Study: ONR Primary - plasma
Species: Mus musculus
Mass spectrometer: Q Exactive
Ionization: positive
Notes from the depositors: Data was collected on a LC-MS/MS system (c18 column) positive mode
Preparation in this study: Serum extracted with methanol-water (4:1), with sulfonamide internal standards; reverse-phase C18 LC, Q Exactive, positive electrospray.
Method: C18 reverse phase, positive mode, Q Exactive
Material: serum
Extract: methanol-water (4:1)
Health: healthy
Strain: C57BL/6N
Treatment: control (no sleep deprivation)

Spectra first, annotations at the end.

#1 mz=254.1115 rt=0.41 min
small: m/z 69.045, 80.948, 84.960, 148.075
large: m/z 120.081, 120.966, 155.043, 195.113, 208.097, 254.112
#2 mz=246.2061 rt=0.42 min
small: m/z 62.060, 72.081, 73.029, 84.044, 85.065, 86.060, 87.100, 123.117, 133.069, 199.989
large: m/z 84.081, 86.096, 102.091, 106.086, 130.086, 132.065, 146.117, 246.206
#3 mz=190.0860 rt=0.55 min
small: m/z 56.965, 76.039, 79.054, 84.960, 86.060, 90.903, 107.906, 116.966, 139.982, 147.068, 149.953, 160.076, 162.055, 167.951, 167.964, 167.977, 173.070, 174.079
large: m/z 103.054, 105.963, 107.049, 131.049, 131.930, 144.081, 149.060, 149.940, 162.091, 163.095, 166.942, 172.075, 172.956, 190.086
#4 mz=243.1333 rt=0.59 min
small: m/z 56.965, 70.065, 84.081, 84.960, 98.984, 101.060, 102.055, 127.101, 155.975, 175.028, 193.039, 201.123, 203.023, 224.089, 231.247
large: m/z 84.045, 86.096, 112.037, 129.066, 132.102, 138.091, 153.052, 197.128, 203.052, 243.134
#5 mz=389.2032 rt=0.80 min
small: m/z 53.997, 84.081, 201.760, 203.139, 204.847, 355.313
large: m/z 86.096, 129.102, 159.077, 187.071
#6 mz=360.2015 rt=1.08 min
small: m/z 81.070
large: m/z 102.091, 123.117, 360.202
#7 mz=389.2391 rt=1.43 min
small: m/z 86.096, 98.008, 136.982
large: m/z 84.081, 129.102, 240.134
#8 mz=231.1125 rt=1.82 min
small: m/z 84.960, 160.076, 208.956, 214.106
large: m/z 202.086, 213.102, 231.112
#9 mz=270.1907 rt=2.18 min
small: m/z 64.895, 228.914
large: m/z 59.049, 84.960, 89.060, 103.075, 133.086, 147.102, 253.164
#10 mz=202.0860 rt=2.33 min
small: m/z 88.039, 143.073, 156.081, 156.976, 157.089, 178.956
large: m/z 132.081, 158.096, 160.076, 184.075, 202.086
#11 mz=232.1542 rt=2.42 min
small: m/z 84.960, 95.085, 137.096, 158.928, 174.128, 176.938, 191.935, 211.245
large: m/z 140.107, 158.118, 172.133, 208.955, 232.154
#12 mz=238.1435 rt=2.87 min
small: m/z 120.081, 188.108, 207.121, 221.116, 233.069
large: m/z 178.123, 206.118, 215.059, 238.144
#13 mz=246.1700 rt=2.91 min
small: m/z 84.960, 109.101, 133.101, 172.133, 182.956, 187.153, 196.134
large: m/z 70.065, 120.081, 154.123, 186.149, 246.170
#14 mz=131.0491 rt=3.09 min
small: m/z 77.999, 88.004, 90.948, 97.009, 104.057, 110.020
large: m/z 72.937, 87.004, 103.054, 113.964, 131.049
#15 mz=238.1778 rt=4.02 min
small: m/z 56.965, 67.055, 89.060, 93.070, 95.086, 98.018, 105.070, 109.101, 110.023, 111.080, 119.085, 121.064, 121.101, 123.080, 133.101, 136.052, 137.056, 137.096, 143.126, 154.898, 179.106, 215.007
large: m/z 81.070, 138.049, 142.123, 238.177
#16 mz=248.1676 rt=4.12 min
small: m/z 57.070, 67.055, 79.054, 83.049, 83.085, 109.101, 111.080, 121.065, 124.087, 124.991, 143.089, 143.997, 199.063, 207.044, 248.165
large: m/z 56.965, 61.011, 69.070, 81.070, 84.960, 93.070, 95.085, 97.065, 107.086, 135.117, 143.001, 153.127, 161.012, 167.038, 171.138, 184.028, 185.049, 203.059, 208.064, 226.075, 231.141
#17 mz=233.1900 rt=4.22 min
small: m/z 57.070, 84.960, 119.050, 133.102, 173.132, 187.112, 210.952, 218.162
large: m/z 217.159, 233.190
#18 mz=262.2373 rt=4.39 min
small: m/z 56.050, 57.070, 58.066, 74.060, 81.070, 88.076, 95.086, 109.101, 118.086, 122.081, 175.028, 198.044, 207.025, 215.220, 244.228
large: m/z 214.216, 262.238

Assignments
1 (254.1115): C9H17N3NaO4+; most likely C9H17N3O4 as [M+Na]+. No structure assigned. Likely class: Carboxylic acids and derivatives. (p = 0.94).
Annotated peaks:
  254.112 precursor
  155.043 C4H8N2NaO3+ loss of C5H9NO
  120.081 C8H10N+
Chance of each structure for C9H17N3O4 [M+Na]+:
  Gly-Gly-Val, CC(C)C(NC(=O)CNC(=O)CN)C(=O)O 8%
  Asn-Val, CC(C)C(NC(=O)C(N)CC(N)=O)C(=O)O 3%
  none of these 89%
2 (246.2061): Ion formula C13H28NO3+; adduct and structure open. (p = 0.99).
Annotated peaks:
  246.206 precursor
  146.117 C7H16NO2+
  132.065 C5H10NO3+
  130.086 C6H12NO2+
  123.117 C9H15+
  106.086 C4H12NO2+
  102.091 C5H12NO+
  86.096 C5H12N+
  86.060 C4H8NO+
  85.065 C5H9O+
  84.081 C5H10N+
  84.044 C4H6NO+
  73.029 C3H5O2+
  72.081 C4H10N+
  62.060 C2H8NO+
Chance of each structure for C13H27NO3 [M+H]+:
  CC1(C)CC(O)CC(C)(C)N1CCOCCO (in silico) 16%
  CC(C)(O)CON1C(C)(C)CC(O)CC1(C)C 6%
  none of these 78%
3 (190.0860): Ion formula C11H12NO2+; adduct and structure open. (p = 0.97).
Annotated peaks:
  190.086 precursor
  172.075 C11H10NO+ loss of H2O
  162.091 C10H12NO+ loss of CO
  162.055 C9H8NO2+ loss of C2H4
  160.076 C10H10NO+ loss of CH2O
  149.060 C9H9O2+ loss of C2H3N
  144.081 C10H10N+ loss of CH2O2
  131.049 C9H7O+ loss of C2H5NO
  107.049 C7H7O+ loss of C4H5NO
  103.054 C8H7+ loss of C3H5NO2
  86.060 C4H8NO+
  79.054 C6H7+
Chance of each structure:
  Phensuximide, CN1C(=O)CC(c2ccccc2)C1=O as [M+H]+ 22%
  N-acetylphenylalanine, CC(=O)NC(Cc1ccccc1)C(=O)O as [M+H-H2O]+ 6%
  none of these 72%
4 (243.1333): Ion formula C11H19N2O4+; adduct and structure open. Likely class: Carboxylic acids and derivatives. (p = 1.00).
Annotated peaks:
  243.134 precursor
  201.123 C9H17N2O3+ loss of C2H2O
  197.128 C10H17N2O2+ loss of CH2O2
  138.091 C8H12NO+
  132.102 C6H14NO2+
  129.066 C5H9N2O2+
  102.055 C4H8NO2+
  101.060 C5H9O2+
  86.096 C5H12N+
  84.081 C5H10N+
  84.045 C4H6NO+
5 (389.2032): C16H29N4O7+; most likely C16H28N4O7 as [M+H]+. No structure assigned. Likely class: Polypeptides.
Annotated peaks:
  203.139 C9H19N2O3+
  187.071 C7H11N2O4+
  159.077 C6H11N2O3+
  129.102 C6H13N2O+
  86.096 C5H12N+
  84.081 C5H10N+
6 (360.2015): C17H30NO7+; most likely C17H29NO7 as [M+H]+. No structure assigned.
Annotated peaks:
  360.202 precursor
  123.117 C9H15+
  102.091 C5H12NO+
  81.070 C6H9+
Chance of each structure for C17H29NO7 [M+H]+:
  CC1(C)CC(OC(=O)CC(CC(=O)O)C(=O)O)CC(C)(C)N1CCO (in silico) 13%
  none of these 87%
7 (389.2391): C17H33N4O6+; most likely C17H32N4O6 as [M+H]+. No structure assigned. Likely class: Polypeptides. (p = 0.97).
Annotated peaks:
  240.134 C11H18N3O3+
  129.102 C6H13N2O+
  86.096 C5H12N+
  84.081 C5H10N+
Chance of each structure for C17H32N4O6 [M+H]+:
  Glu-Lys-Leu, CC(C)CC(NC(=O)C(CCCCN)NC(=O)C(N)CCC(=O)O)C(=O)O 14%
  Glu-Lys-Ile, CCC(C)C(NC(=O)C(CCCCN)NC(=O)C(N)CCC(=O)O)C(=O)O 5%
  none of these 81%
8 (231.1125): C13H15N2O2+; most likely C13H14N2O2 as [M+H]+. No structure assigned. (p = 0.79).
Annotated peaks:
  231.112 precursor
  213.102 C13H13N2O+ loss of H2O
  202.086 C12H12NO2+ loss of CH3N
  160.076 C10H10NO+ loss of C3H5NO
9 (270.1907): Best structure, with high confidence: 2,5,8,11,14-Pentaoxahexadecan-16-ol, COCCOCCOCCOCCOCCO (C11H24O6, [M+NH4]+). Likely class: Organooxygen compounds.
Annotated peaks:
  253.164 C11H25O6+ loss of NH3
  147.102 C7H15O3+
  133.086 C6H13O3+
  103.075 C5H11O2+
  89.060 C4H9O2+
  59.049 C3H7O+
Chance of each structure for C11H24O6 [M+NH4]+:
  2,5,8,11,14-Pentaoxahexadecan-16-ol, COCCOCCOCCOCCOCCO 91%
  none of these 9%
10 (202.0860): Ion formula C12H12NO2+; adduct and structure open.
Annotated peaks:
  202.086 precursor
  184.075 C12H10NO+ loss of H2O
  160.076 C10H10NO+ loss of C2H2O
  158.096 C11H12N+ loss of CO2
  156.081 C11H10N+ loss of CH2O2
  132.081 C9H10N+ loss of C3H2O2
  88.039 C3H6NO2+
11 (232.1542): Ion formula C11H22NO4+; adduct and structure open. (p = 0.99).
Annotated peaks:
  232.154 precursor
  172.133 C9H18NO2+ loss of C2H4O2
  158.118 C8H16NO2+ loss of C3H6O2
  140.107 C8H14NO+ loss of C3H8O3
  137.096 C9H13O+ loss of C2H9NO3
  95.085 C7H11+
12 (238.1435): Ion formula C13H20NO3+; adduct and structure open. (p = 0.99).
Annotated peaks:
  238.144 precursor
  206.118 C12H16NO2+ loss of CH4O
  178.123 C11H16NO+ loss of C2H4O2
  120.081 C8H10N+
13 (246.1700): Ion formula C12H24NO4+; adduct and structure open. Likely class: Carboxylic acids and derivatives. (p = 1.00).
Annotated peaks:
  246.170 precursor
  186.149 C10H20NO2+ loss of C2H4O2
  172.133 C9H18NO2+ loss of C3H6O2
  154.123 C9H16NO+ loss of C3H8O3
  120.081 C8H10N+
  109.101 C8H13+
  70.065 C4H8N+
14 (131.0491): Ion formula C9H7O+; adduct and structure open.
Annotated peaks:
  131.049 precursor
  103.054 C8H7+ loss of CO
Chance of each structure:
  Cinnamic acid, O=C(O)C=Cc1ccccc1 as [M+H-H2O]+ 22%
  Indenone, O=C1C=Cc2ccccc21 as [M+H]+ 4%
  none of these 74%
15 (238.1778): Ion formula C12H25NNaO2+; adduct and structure open. Another ion of the same compound would help confirm this.
Annotated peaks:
  238.177 precursor
  142.123 C8H16NO+ loss of C4H9NaO
  137.096 C9H13O+
  133.101 C10H13+
  123.080 C8H11O+
  121.101 C9H13+
  119.085 C9H11+
  111.080 C7H11O+
  109.101 C8H13+
  105.070 C8H9+
  95.086 C7H11+
  93.070 C7H9+
  81.070 C6H9+
  67.055 C5H7+
16 (248.1676): Ion formula C12H26NO2S+; adduct and structure open. Another ion of the same compound would help confirm this.
Annotated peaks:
  248.165 precursor
  231.141 C12H23O2S+ loss of NH3
  171.138 C10H19O2+ loss of C2H7NS
  153.127 C10H17O+ loss of C2H9NOS
  135.117 C10H15+
  111.080 C7H11O+
  109.101 C8H13+
  107.086 C8H11+
  97.065 C6H9O+
  95.085 C7H11+
  93.070 C7H9+
  83.085 C6H11+
  81.070 C6H9+
  79.054 C6H7+
  69.070 C5H9+
  61.011 C2H5S+
  57.070 C4H9+
17 (233.1900): C16H25O+; most likely C16H24O as [M+H]+. No structure assigned.
Annotated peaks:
  233.190 precursor
  217.159 C15H21O+ loss of CH4
  173.132 C13H17+ loss of C3H8O
  133.102 C10H13+
  119.050 C8H7O+
  57.070 C4H9+
Chance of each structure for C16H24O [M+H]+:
  1-(3,5-ditert-butylphenyl)ethanone, CC(=O)c1cc(C(C)(C)C)cc(C(C)(C)C)c1 16%
  none of these 84%
18 (262.2373): Ion formula C14H32NO3+; adduct and structure open. (p = 0.98).
Annotated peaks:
  262.238 precursor
  214.216 C13H28NO+ loss of CH4O2
  122.081 C4H12NO3+
  118.086 C5H12NO2+
  88.076 C4H10NO+
  81.070 C6H9+
  74.060 C3H8NO+
  58.066 C3H8N+
  57.070 C4H9+
  56.050 C3H6N+
